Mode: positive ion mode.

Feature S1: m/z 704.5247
79.0544/5.4% (C6H7+)
81.0700/33.3% (C6H9+)
83.0856/13.7% (C6H11+)
85.1012/10.7% (C6H13+)
86.0965/5.0%
93.0699/6.9% (C7H9+)
95.0855/36.7% (C7H11+)
97.1012/7.8% (C7H13+)
107.0854/4.9% (C8H11+)
109.1012/19.1% (C8H13+)
121.1011/5.4% (C9H13+)
123.1167/10.8% (C9H15+)
135.1167/4.4% (C10H15+)
137.1324/5.1% (C10H17+)
169.0260/11.8% (C4H10O5P+)
184.0733/44.7% (C5H15NO4P+)
185.0769/7.3%
239.2365/5.1% (C16H31O+)
263.2367/4.8% (C18H31O+)
447.3473/4.9%
563.5030/10.7% (C36H67O4+)
564.5065/4.2%
575.5032/100.0% (C37H67O4+)
576.5067/49.0%
577.5099/7.7%
Call: Composition C38H75NO8P+; not identified further. Class: Glycerophospholipids. RT 332 s.

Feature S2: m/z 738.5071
79.0545/4.4% (C6H7+)
81.0700/23.2% (C6H9+)
83.0857/6.0% (C6H11+)
85.1013/4.4% (C6H13+)
89.0597/7.2%
93.0699/6.3% (C7H9+)
95.0855/23.5% (C7H11+)
103.0391/7.6% (C4H7O3+)
107.0855/4.5% (C8H11+)
109.1011/12.2% (C8H13+)
117.0923/4.6%
120.9661/85.8%
121.1011/4.6% (C9H13+)
123.1167/6.1% (C9H15+)
133.0859/5.7%
133.1028/4.0%
164.0083/100.0% (C2H8NNaO4P+)
306.2785/6.6% (C20H36NO+)
551.5028/4.8%
575.5036/15.8% (C37H67O4+)
576.5077/7.7%
597.4854/35.1%
598.4890/16.5%
599.5031/41.8%
695.4619/16.1% (C37H69NaO8P+)
696.4626/9.1%
738.5046/21.3% (precursor)
Call: Ion C39H74NNaO8P+, likely [M+Na]+ of C39H74NO8P; structure open. Class: Glycerophospholipids. RT 332 s.

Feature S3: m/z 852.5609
79.0544/4.2% (C6H7+)
81.0700/29.8% (C6H9+)
83.0856/10.5% (C6H11+)
85.1012/8.8% (C6H13+)
89.0596/4.8% (C4H9O2+)
93.0699/7.3% (C7H9+)
95.0855/31.6% (C7H11+)
97.1012/5.7% (C7H13+)
107.0854/4.3% (C8H11+)
109.1012/15.6% (C8H13+)
121.1009/4.8% (C9H13+)
123.1167/7.6% (C9H15+)
137.1325/4.1% (C10H17+)
184.0733/7.7%
575.5032/100.0% (C37H67O4+)
576.5065/47.5%
577.5131/8.3%
Call: PI 34:2, C43H79O13P, [M+NH4]+; phosphatidylinositol by its class-specific fragments. RT 333 s.

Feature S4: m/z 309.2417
79.0544/18.2% (C6H7+)
81.0336/9.6% (C5H5O+)
81.0700/31.1% (C6H9+)
83.0856/12.2% (C6H11+)
91.0542/12.9% (C7H7+)
93.0699/34.0% (C7H9+)
95.0491/16.4% (C6H7O+)
95.0855/26.1% (C7H11+)
99.0804/19.1% (C6H11O+)
105.0699/12.5% (C8H9+)
107.0855/26.6% (C8H11+)
109.1012/18.1% (C8H13+)
111.0804/20.8% (C7H11O+)
113.0961/9.7% (C7H13O+)
119.0854/12.7% (C9H11+)
121.1012/24.5% (C9H13+)
133.1011/18.1% (C10H13+)
135.1167/24.3% (C10H15+)
147.1168/13.9% (C11H15+)
149.1325/13.4% (C11H17+)
151.1117/36.0% (C10H15O+)
161.1325/14.5% (C12H17+)
165.1273/15.6% (C11H17O+)
179.1429/49.1% (C12H19O+)
259.2050/9.7% (C18H27O+)
277.2156/100.0% (C18H29O2+)
278.2191/25.5%
309.2415/11.3% (precursor)
Call: Composition C19H33O3+; not identified further. RT 334 s.

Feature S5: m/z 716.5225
79.0544/4.9% (C6H7+)
81.0700/32.6% (C6H9+)
83.0856/10.5% (C6H11+)
85.1012/9.4% (C6H13+)
93.0698/7.1% (C7H9+)
95.0855/34.1% (C7H11+)
97.1011/7.2% (C7H13+)
107.0854/5.0% (C8H11+)
109.1011/17.4% (C8H13+)
121.1011/5.2% (C9H13+)
123.1167/10.3% (C9H15+)
137.1324/4.1% (C10H17+)
239.2368/4.5% (C16H31O+)
263.2364/4.7% (C18H31O+)
306.2783/5.5% (C20H36NO+)
575.5031/100.0% (C37H67O4+)
576.5065/51.8%
577.5104/8.2%
Call: Lipid: PE 34:2 (C39H74NO8P, [M+H]+). Only the total of carbons and double bonds is known. RT 336 s.

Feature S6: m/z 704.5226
79.0544/5.1% (C6H7+)
81.0700/31.1% (C6H9+)
83.0856/11.7% (C6H11+)
85.1012/10.2% (C6H13+)
93.0699/7.7% (C7H9+)
95.0855/33.9% (C7H11+)
97.1011/7.5% (C7H13+)
107.0854/4.7% (C8H11+)
109.1012/18.0% (C8H13+)
121.1011/5.5% (C9H13+)
123.1168/10.5% (C9H15+)
137.1323/4.0% (C10H17+)
169.0260/11.4% (C4H10O5P+)
184.0732/6.5% (C5H15NO4P+)
239.2366/4.8% (C16H31O+)
263.2367/4.6% (C18H31O+)
563.5027/5.1% (C36H67O4+)
575.5032/100.0% (C37H67O4+)
576.5067/50.2%
577.5104/8.2%
Call: Composition C38H75NO8P+; not identified further. Class: Glycerophospholipids. RT 338 s.

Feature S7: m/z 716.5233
79.0544/5.0% (C6H7+)
81.0700/29.7% (C6H9+)
83.0856/10.8% (C6H11+)
85.1013/8.6% (C6H13+)
93.0699/6.5% (C7H9+)
95.0855/30.8% (C7H11+)
97.1012/7.0% (C7H13+)
107.0855/4.5% (C8H11+)
109.1012/16.8% (C8H13+)
121.1011/4.5% (C9H13+)
123.1168/8.6% (C9H15+)
239.2370/4.9% (C16H31O+)
263.2369/4.1% (C18H31O+)
306.2783/4.7% (C20H36NO+)
575.5034/100.0% (C37H67O4+)
576.5068/48.0%
577.5099/8.2%
Call: phosphatidylethanolamine; PE 34:2; C39H74NO8P; [M+H]+. RT 342 s.

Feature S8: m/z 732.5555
79.0545/10.2% (C6H7+)
80.0545/10.9%
81.0700/53.2% (C6H9+)
83.0857/17.1% (C6H11+)
87.0441/12.3% (C4H7O2+)
89.0598/33.9%
93.0697/14.4% (C7H9+)
95.0855/50.2% (C7H11+)
102.0676/13.7%
107.0855/11.8% (C8H11+)
109.1012/25.3% (C8H13+)
117.0911/18.3% (C6H13O2+)
121.1012/10.5% (C9H13+)
123.1168/15.6% (C9H15+)
124.0806/10.6%
133.0859/27.9%
134.9818/100.0%
169.0261/20.7% (C4H10O5P+)
177.1122/18.9%
184.0734/95.6% (C5H15NO4P+)
447.3465/12.2%
575.5031/62.5% (C37H67O4+)
576.5073/41.8%
602.5216/22.1%
603.5293/25.9%
604.5363/11.4%
621.4852/68.2% (C34H70O7P+)
622.4885/24.7%
Call: Lipid: PC 32:1 (C40H78NO8P, [M+H]+). RT 343 s.

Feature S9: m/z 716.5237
79.0544/7.3% (C6H7+)
81.0700/41.2% (C6H9+)
83.0856/14.6% (C6H11+)
85.1012/12.0% (C6H13+)
91.0543/4.3% (C7H7+)
93.0698/10.3% (C7H9+)
95.0855/42.0% (C7H11+)
97.1011/8.9% (C7H13+)
103.0389/8.8% (C4H7O3+)
107.0855/8.2% (C8H11+)
109.1012/21.6% (C8H13+)
121.1012/6.2% (C9H13+)
123.1168/11.7% (C9H15+)
133.1011/4.9% (C10H13+)
137.1324/4.9% (C10H17+)
237.1118/13.3% (C13H17O4+)
239.2367/5.0% (C16H31O+)
297.1320/6.0%
306.2788/5.0% (C20H36NO+)
447.3457/5.6% (C28H47O4+)
575.5031/100.0% (C37H67O4+)
576.5067/46.5%
577.5104/8.3%
Call: Lipid: PE 34:2 (C39H74NO8P, [M+H]+). Sum composition; the individual chains are not resolved. RT 348 s.

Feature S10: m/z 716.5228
79.0545/6.6% (C6H7+)
81.0700/39.3% (C6H9+)
83.0856/14.9% (C6H11+)
85.1012/11.9% (C6H13+)
89.0606/4.8%
91.0551/4.0% (C7H7+)
93.0700/9.9% (C7H9+)
95.0855/41.0% (C7H11+)
96.0889/4.3%
97.1011/9.1% (C7H13+)
102.0675/4.2%
107.0855/5.7% (C8H11+)
109.1012/21.6% (C8H13+)
117.0909/5.4% (C6H13O2+)
121.1026/6.1%
123.1168/11.4% (C9H15+)
133.0858/4.1%
133.1028/5.0%
137.1324/6.3% (C10H17+)
147.1187/4.2%
239.2408/5.1%
263.2406/4.3%
306.2782/5.1% (C20H36NO+)
313.2733/4.2% (C19H37O3+)
447.3473/5.8% (C28H47O4+)
575.5032/100.0% (C37H67O4+)
576.5068/49.8%
577.5079/7.1%
Call: phosphatidylethanolamine; PE 34:2; C39H74NO8P; [M+H]+. RT 354 s.

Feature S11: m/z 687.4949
79.0543/7.0% (C6H7+)
81.0700/43.2% (C6H9+)
83.0856/17.2% (C6H11+)
85.1013/14.2% (C6H13+)
89.0606/6.3%
93.0698/9.0% (C7H9+)
95.0855/43.5% (C7H11+)
97.1012/7.8% (C7H13+)
107.0855/7.2% (C8H11+)
109.1012/21.7% (C8H13+)
112.9998/7.6% (CH6O4P+)
115.0763/4.8% (C6H11O2+)
117.0911/10.0% (C6H13O2+)
121.1027/5.8%
123.1168/14.7% (C9H15+)
124.0819/4.8%
133.0872/4.8%
135.1181/4.7%
137.1341/5.2%
147.1187/4.8%
169.0261/13.7% (C4H10O5P+)
239.2405/6.6%
263.2407/5.2%
313.2729/7.2% (C19H37O3+)
447.3481/8.6% (C28H47O4+)
575.5034/100.0% (C37H67O4+)
576.5074/48.8%
577.5099/9.1%
Call: Ion C38H72O8P+, likely [M+H]+ of C38H71O8P; structure open. RT 358 s.
Possible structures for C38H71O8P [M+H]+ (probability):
  30% CCCCCC=CCC=CCCCCCCCC(=O)OC(COC(=O)CCCCCCCCCCCCCCC)COP(=O)(O)OC
  5% CCCCCC=CCC=CCCCCCCCC(=O)OCC(COP(=O)(O)OC)OC(=O)CCCCCCCCCCCCCCC (in silico)
  65% none of these

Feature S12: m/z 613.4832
79.0544/18.1% (C6H7+)
81.0700/59.0% (C6H9+)
83.0855/11.6% (C6H11+)
91.0551/14.0% (C7H7+)
93.0700/32.7% (C7H9+)
95.0855/56.4% (C7H11+)
105.0698/19.7% (C8H9+)
107.0855/29.4% (C8H11+)
109.1012/41.0% (C8H13+)
119.0856/28.2% (C9H11+)
121.1026/38.2%
123.1183/16.7%
131.0872/22.4%
133.1028/26.8%
135.1167/31.0% (C10H15+)
145.1011/23.5% (C11H13+)
147.1170/30.4% (C11H15+)
149.1328/18.1% (C11H17+)
159.1169/24.3% (C12H15+)
161.1325/21.8% (C12H17+)
173.1348/27.4%
187.1478/15.3% (C14H19+)
259.2051/15.3% (C18H27O+)
261.2253/17.8%
335.2574/31.8% (C21H35O3+)
337.2734/16.5% (C21H37O3+)
447.3472/13.9% (C28H47O4+)
613.4833/100.0% (precursor)
Call: Ion C39H65O5+, likely [M+H]+ of C39H64O5; structure open. RT 359 s.

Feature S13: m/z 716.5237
79.0544/4.8% (C6H7+)
80.0553/4.1%
81.0700/29.4% (C6H9+)
83.0857/11.3% (C6H11+)
85.1014/8.0% (C6H13+)
89.0598/9.0%
93.0708/6.7% (C7H9+)
95.0855/33.3% (C7H11+)
97.1013/6.6% (C7H13+)
102.0675/6.8%
107.0865/4.5% (C8H11+)
109.1013/16.1% (C8H13+)
117.0910/8.9% (C6H13O2+)
121.1025/4.2%
123.1168/8.9% (C9H15+)
124.0821/4.2%
133.0859/7.6%
137.1342/4.4%
177.1145/4.3%
239.2408/4.5%
263.2365/4.8% (C18H31O+)
267.0862/5.9%
285.0975/6.9%
447.3491/6.4%
575.5032/100.0% (C37H67O4+)
576.5065/48.5%
577.5101/7.6%
Call: Fragments are those of a phosphatidylethanolamine. Mass fits PE 34:2, C39H74NO8P, as [M+H]+. RT 366 s.

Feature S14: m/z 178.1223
88.0216/5.6%
91.0542/18.5% (C7H7+)
95.0614/3.1%
96.0567/2.6%
97.0771/2.5%
119.0491/49.7% (C8H7O+)
120.0541/4.4%
136.0868/3.7%
137.0822/10.5%
138.0923/2.6% (C8H12NO+)
138.1040/4.0%
150.0549/6.8%
178.1222/100.0% (precursor)
Call: Composition C11H16NO+; not identified further. RT 371 s.

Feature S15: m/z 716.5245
81.0701/26.7% (C6H9+)
83.0857/12.2% (C6H11+)
85.1020/8.2% (C6H13+)
87.0448/6.8% (C4H7O2+)
89.0597/12.2%
93.0707/8.7% (C7H9+)
95.0855/28.5% (C7H11+)
97.1022/8.8% (C7H13+)
101.0597/34.6% (C5H9O2+)
102.0687/6.4%
109.1024/15.0%
117.0911/17.1% (C6H13O2+)
121.1025/6.3%
123.1168/11.5% (C9H15+)
124.0822/10.2%
133.0860/12.7%
137.1339/6.4%
175.1351/6.1%
221.0846/13.3%
239.0953/8.0%
249.0757/18.2% (C13H13O5+)
267.0862/32.7%
285.0967/28.3%
306.2836/7.0%
447.3556/7.4%
575.5031/100.0% (C37H67O4+)
576.5077/45.9%
577.5195/9.2% (C37H69O4+)
Call: [M+H]+ of PE 34:2, C39H74NO8P (rule-based lipid annotation). RT 371 s.

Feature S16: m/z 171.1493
83.0864/10.2% (C6H11+)
89.0709/72.5% (C3H9N2O+)
100.1120/12.1% (C6H14N+)
130.0624/4.3%
171.1492/100.0% (precursor)
Call: Ion C9H19N2O+, likely [M+H]+ of C9H18N2O; structure open. RT 374 s.
Possible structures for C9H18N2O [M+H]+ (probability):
  23% 1-Cyclohexyl-3-ethylurea, CCNC(=O)NC1CCCCC1
  7% 2-amino-N-cyclohexylpropanamide, CC(N)C(=O)NC1CCCCC1
  70% none of these

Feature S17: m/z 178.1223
88.0217/5.2%
91.0542/14.3% (C7H7+)
97.0771/2.4%
119.0491/47.4% (C8H7O+)
120.0526/4.7%
137.0838/2.6%
137.1088/2.7%
138.1040/3.1%
150.0551/3.0%
178.1221/100.0% (precursor)
Call: Composition C11H16NO+; not identified further. RT 383 s.

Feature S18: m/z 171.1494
83.0864/10.0% (C6H11+)
89.0710/73.7% (C3H9N2O+)
100.1120/17.0% (C6H14N+)
129.9891/5.7%
171.1491/100.0% (precursor)
Call: Ion C9H19N2O+, likely [M+H]+ of C9H18N2O; structure open. RT 383 s.
Possible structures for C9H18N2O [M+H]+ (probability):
  24% 1-Cyclohexyl-3-ethylurea, CCNC(=O)NC1CCCCC1
  7% 2-amino-N-cyclohexylpropanamide, CC(N)C(=O)NC1CCCCC1
  69% none of these

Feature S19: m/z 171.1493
83.0855/12.2% (C6H11+)
89.0709/81.8% (C3H9N2O+)
100.1120/25.8% (C6H14N+)
129.9891/8.6%
130.0626/6.4%
171.1491/100.0% (precursor)
Call: Ion C9H19N2O+, likely [M+H]+ of C9H18N2O; structure open. RT 393 s.
Possible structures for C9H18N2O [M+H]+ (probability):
  23% 1-Cyclohexyl-3-ethylurea, CCNC(=O)NC1CCCCC1
  7% 2-amino-N-cyclohexylpropanamide, CC(N)C(=O)NC1CCCCC1
  70% none of these

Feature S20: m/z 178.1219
88.0216/4.6%
91.0542/15.2% (C7H7+)
96.0816/2.4% (C6H10N+)
97.0770/2.4%
119.0491/52.8% (C8H7O+)
120.0539/4.2%
121.0774/2.1%
137.0835/2.9%
137.1086/2.7%
138.1040/3.7%
150.0566/3.2%
178.1222/100.0% (precursor)
Call: Composition C11H16NO+; not identified further. RT 396 s.

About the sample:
Sample origin: Zea mays with Bacillus subtilis
Instrument: Q-Exactive
Preparation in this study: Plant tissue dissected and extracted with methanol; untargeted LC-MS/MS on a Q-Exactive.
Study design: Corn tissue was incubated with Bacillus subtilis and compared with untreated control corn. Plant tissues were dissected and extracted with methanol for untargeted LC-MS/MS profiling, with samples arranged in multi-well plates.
Treatment: Bacillus subtilis inoculation
Material: corn plant tissue
Extract: methanol
Project: Corn-Bacillus Interaction V
Keywords: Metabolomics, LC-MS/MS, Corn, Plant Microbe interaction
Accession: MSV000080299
